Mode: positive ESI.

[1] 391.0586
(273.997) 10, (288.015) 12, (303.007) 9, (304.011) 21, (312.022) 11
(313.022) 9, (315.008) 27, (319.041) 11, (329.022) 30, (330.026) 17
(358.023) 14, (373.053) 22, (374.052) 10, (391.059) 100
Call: The ion is C19H16ClO7+. RT = 186 s.
Peak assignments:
391.059 = C19H16ClO7+ (precursor)
329.022 = C17H10ClO5+ loss of C2H6O2
315.008 = C16H8ClO5+ loss of C3H8O2
303.007 = C15H8ClO5+ loss of C4H8O2

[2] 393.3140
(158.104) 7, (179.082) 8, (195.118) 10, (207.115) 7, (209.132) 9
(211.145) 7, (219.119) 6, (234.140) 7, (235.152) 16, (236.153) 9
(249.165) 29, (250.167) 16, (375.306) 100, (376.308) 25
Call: The ion is C28H41O+. RT = 278 s.
Peak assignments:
375.306 = C28H39+ loss of H2O
249.165 = C19H21+
209.132 = C16H17+
207.115 = C16H15+
195.118 = C15H15+

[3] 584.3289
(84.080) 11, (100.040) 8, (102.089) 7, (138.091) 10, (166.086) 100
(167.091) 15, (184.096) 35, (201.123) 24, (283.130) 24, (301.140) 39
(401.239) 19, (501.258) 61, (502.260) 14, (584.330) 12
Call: The ion is C27H46N5O9+. RT = 130 s.
Peak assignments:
584.330 = C27H46N5O9+ (precursor)
201.123 = C9H17N2O3+
184.096 = C9H14NO3+
166.086 = C9H12NO2+
138.091 = C8H12NO+
100.040 = C4H6NO2+
84.080 = C5H10N+

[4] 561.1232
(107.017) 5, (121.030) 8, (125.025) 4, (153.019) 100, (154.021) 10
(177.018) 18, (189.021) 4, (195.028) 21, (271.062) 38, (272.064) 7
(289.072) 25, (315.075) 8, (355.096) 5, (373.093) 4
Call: [M+H]+ of C26H24O14: O=C(OC1C(c2c(O)cc(O)c(C(=O)c3ccc(O)cc3)c2O)OC(CO)C(O)C1O)c1cc(O)c(O)c(O)c1, or an isomer much like it. Likely class: Organooxygen compounds. RT = 88 s.
Peak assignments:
373.093 = C19H17O8+
355.096 = C23H15O4+
315.075 = C13H15O9+
289.072 = C15H13O6+
271.062 = C15H11O5+
195.028 = C9H7O5+
177.018 = C9H5O4+
153.019 = C7H5O4+
121.030 = C7H5O2+
Ranked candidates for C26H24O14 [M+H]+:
20% O=C(OC1C(c2c(O)cc(O)c(C(=O)c3ccc(O)cc3)c2O)OC(CO)C(O)C1O)c1cc(O)c(O)c(O)c1
80% none of these

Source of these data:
Instrument: Maxis II HD Bruker q-TOF
Study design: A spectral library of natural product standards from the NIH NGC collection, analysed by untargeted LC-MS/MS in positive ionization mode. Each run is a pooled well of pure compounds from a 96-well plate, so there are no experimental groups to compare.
This injection: run type: standard; material: 5-methoxy-2,2-dimethylpyrano[3,2-g]chromen-8-one
Dataset: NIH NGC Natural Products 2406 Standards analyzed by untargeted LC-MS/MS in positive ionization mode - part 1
